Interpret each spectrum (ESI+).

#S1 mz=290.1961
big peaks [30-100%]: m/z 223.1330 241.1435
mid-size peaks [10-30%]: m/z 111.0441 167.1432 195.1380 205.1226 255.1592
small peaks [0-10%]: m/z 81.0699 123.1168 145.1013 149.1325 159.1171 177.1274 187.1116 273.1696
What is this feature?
The ion is C14H28NO5+. RT = 16.5 min

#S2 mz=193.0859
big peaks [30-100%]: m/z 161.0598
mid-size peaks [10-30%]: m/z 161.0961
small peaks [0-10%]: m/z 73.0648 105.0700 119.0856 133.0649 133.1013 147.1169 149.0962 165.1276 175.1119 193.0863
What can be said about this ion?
The ion is C11H13O3+. RT = 16.6 min

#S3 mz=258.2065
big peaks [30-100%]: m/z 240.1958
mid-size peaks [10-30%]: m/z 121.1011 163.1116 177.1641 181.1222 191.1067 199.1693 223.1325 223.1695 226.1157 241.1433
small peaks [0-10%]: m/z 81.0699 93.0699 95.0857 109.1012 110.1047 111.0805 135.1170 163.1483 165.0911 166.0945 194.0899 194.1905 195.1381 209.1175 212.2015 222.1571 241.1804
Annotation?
The ion is C14H28NO3+. RT = 16.5 min

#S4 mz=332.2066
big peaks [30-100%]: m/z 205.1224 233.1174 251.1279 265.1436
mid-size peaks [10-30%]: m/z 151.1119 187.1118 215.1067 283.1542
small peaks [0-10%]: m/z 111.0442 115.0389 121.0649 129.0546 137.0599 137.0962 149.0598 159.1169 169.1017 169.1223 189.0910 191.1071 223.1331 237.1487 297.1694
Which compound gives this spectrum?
The ion is C16H30NO6+. RT = 16.5 min

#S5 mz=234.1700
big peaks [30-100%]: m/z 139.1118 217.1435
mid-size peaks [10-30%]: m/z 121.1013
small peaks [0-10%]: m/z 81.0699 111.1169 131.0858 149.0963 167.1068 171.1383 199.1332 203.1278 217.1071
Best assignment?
The ion is C11H24NO4+. RT = 16.6 min

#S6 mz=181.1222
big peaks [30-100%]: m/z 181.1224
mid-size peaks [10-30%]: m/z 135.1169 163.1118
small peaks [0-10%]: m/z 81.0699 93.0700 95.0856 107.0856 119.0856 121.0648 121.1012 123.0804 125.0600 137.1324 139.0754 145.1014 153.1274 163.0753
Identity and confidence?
Putatively Dihydroactinidiolide (C11H16O2, [M+H]+): CC1(C)CCCC2(C)OC(=O)C=C12. (Organoheterocyclic compounds / Benzofurans). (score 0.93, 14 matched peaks). RT = 16.5 min

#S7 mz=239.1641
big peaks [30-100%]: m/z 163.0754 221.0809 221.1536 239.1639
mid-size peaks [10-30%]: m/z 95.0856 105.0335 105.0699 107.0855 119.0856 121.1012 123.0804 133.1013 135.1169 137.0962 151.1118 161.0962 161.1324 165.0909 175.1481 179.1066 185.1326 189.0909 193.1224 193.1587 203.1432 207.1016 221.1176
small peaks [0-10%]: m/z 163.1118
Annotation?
The ion is C14H23O3+. RT = 16.7 min

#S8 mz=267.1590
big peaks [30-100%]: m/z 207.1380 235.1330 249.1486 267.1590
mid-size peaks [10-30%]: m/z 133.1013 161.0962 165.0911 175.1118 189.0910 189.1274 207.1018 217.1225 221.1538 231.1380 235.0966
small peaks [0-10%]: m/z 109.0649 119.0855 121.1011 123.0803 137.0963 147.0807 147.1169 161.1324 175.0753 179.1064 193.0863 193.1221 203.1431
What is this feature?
The ion is C15H23O4+. RT = 16.7 min

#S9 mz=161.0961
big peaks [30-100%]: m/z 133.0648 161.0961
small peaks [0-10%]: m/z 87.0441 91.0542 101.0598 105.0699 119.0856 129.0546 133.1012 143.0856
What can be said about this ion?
The ion is C11H13O+. RT = 16.6 min

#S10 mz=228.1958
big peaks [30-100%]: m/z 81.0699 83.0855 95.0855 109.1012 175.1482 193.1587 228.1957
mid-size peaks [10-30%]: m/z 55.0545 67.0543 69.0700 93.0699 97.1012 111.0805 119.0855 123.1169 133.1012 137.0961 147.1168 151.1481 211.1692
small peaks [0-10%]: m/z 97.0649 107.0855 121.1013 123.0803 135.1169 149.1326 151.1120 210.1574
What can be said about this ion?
The ion is C13H26NO2+. Class: Fatty Acyls. RT = 16.7 min

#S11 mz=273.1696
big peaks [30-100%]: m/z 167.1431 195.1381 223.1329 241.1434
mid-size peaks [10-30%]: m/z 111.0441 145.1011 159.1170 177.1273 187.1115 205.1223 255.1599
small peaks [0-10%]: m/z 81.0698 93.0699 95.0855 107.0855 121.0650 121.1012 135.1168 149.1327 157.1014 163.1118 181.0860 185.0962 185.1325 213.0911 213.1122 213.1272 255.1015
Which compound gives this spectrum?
Likely formula C14H24O5 ([M+H]+, ion C14H25O5+). RT = 16.5 min

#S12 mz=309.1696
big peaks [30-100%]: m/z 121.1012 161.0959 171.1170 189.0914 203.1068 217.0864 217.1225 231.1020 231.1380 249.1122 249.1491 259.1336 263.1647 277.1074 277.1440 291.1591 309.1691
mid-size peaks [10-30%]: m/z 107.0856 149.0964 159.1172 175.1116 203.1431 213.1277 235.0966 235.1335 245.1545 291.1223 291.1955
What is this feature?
The ion is C17H25O5+. RT = 16.6 min

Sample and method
Source given for the study: environmental samples
Extract: PPL solid-phase extraction
Method: laboratory 24
Material: algae extract 5% in marine DOM
Data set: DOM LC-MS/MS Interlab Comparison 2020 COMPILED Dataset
